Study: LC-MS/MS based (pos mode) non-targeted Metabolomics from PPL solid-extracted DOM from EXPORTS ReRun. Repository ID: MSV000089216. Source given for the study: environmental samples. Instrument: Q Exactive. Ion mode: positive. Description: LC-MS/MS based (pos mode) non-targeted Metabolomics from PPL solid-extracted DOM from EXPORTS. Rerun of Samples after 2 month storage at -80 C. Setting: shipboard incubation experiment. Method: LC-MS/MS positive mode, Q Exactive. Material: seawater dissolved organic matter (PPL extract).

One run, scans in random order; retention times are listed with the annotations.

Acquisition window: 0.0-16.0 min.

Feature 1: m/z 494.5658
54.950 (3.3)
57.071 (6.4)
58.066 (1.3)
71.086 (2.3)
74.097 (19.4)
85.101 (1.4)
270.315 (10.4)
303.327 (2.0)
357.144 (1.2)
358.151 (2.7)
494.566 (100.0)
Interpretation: Composition C34H72N+; not identified further. Likely class: Organonitrogen compounds. RT = 710 s.
Peak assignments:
- 494.566 precursor
- 85.101 C6H13+
- 74.097 C4H12N+
- 71.086 C5H11+
- 58.066 C3H8N+
- 57.071 C4H9+
Candidates, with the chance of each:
- Dihexadecyldimethylammonium, CCCCCCCCCCCCCCCC[N+](C)(C)CCCCCCCCCCCCCCCC as [M]+ 7%
- N,N-diethyltriacontan-1-amine, CCCCCCCCCCCCCCCCCCCCCCCCCCCCCCN(CC)CC as [M+H]+ 6%
- CCCCCCCCCCCCCCCC[N+](CC)(CC)CCCCCCCCCCCCCC as [M]+ (in silico) 3%
- not listed 84%

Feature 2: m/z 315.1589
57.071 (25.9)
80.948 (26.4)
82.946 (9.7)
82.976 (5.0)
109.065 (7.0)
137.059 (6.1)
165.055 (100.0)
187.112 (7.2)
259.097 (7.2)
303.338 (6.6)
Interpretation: Likely formula C19H22O4 ([M+H]+, ion C19H23O4+). RT = 614 s.
Peak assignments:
- 259.097 C15H15O4+ (C4H8 lost)
- 187.112 C13H15O+
- 165.055 C9H9O3+
- 137.059 C8H9O2+
- 109.065 C7H9O+
- 57.071 C4H9+

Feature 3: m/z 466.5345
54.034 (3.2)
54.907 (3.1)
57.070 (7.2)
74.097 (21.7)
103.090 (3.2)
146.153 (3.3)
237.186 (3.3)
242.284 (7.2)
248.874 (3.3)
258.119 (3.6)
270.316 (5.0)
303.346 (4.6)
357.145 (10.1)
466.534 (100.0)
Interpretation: Composition C32H68N+; not identified further. Likely class: Organonitrogen compounds. RT = 708 s.
Peak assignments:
- 466.534 precursor
- 270.316 C18H40N+
- 242.284 C16H36N+
- 74.097 C4H12N+
- 57.070 C4H9+

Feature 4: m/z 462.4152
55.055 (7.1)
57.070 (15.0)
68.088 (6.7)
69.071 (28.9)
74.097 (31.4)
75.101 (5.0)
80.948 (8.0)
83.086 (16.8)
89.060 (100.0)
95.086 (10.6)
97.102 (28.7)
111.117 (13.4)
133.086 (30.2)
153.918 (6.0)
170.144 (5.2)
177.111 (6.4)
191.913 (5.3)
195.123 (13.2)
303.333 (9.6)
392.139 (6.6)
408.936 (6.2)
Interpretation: Composition C26H56NO5+; not identified further. Likely class: Organooxygen compounds. RT = 686 s.
Peak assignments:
- 195.123 C8H19O5+
- 111.117 C8H15+
- 97.102 C7H13+
- 95.086 C7H11+
- 83.086 C6H11+
- 69.071 C5H9+
- 57.070 C4H9+
- 55.055 C4H7+

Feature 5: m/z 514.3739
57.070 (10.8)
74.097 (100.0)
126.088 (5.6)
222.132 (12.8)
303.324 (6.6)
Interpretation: Composition C28H52NO7+; not identified further. Another ion of the same compound would help confirm this. RT = 605 s.
Peak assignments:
- 74.097 C4H12N+
- 57.070 C4H9+

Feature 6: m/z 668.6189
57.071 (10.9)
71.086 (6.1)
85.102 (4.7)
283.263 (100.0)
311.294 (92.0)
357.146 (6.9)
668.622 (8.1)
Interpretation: Best ion formula, uncertain: C41H82NO5+. RT = 795 s.
Peak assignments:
- 668.622 precursor
- 283.263 C18H35O2+
- 85.102 C6H13+
- 71.086 C5H11+
- 57.071 C4H9+

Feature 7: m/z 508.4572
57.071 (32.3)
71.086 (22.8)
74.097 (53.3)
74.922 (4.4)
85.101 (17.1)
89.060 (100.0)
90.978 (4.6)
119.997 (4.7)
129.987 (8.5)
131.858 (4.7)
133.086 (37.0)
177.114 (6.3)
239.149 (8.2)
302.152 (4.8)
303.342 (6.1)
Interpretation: Composition C28H62NO6+; not identified further. Likely class: Organooxygen compounds. RT = 718 s.
Peak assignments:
- 239.149 C10H23O6+
- 85.101 C6H13+
- 71.086 C5H11+
- 57.071 C4H9+

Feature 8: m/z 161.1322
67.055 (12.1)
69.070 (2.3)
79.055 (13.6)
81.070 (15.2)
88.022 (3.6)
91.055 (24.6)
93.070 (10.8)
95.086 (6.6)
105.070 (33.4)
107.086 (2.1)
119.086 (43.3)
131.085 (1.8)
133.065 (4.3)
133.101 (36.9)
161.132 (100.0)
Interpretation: Composition C12H17+; not identified further. Possibly formed in the source. RT = 634 s.
Peak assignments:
- 161.132 precursor
- 133.101 C10H13+ (C2H4 lost)
- 131.085 C10H11+ (C2H6 lost)
- 119.086 C9H11+ (C3H6 lost)
- 107.086 C8H11+ (C4H6 lost)
- 105.070 C8H9+ (C4H8 lost)
- 95.086 C7H11+ (C5H6 lost)
- 93.070 C7H9+ (C5H8 lost)
- 91.055 C7H7+ (C5H10 lost)
- 81.070 C6H9+ (C6H8 lost)
- 79.055 C6H7+ (C6H10 lost)
- 69.070 C5H9+ (C7H8 lost)
- 67.055 C5H7+ (C7H10 lost)

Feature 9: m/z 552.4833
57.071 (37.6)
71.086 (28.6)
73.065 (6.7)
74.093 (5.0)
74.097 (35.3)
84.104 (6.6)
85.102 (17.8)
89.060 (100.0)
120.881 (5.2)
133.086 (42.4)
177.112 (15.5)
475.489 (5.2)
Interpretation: Composition C30H66NO7+; not identified further. Likely class: Organooxygen compounds. RT = 716 s.
Peak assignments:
- 85.102 C6H13+
- 73.065 C4H9O+
- 71.086 C5H11+
- 57.071 C4H9+

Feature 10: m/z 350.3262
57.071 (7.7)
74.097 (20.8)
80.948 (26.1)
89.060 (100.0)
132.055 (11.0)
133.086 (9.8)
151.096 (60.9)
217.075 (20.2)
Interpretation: Composition C19H44NO4+; not identified further. Likely class: Organooxygen compounds. RT = 640 s.
Peak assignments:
- 151.096 C6H15O4+
- 57.071 C4H9+
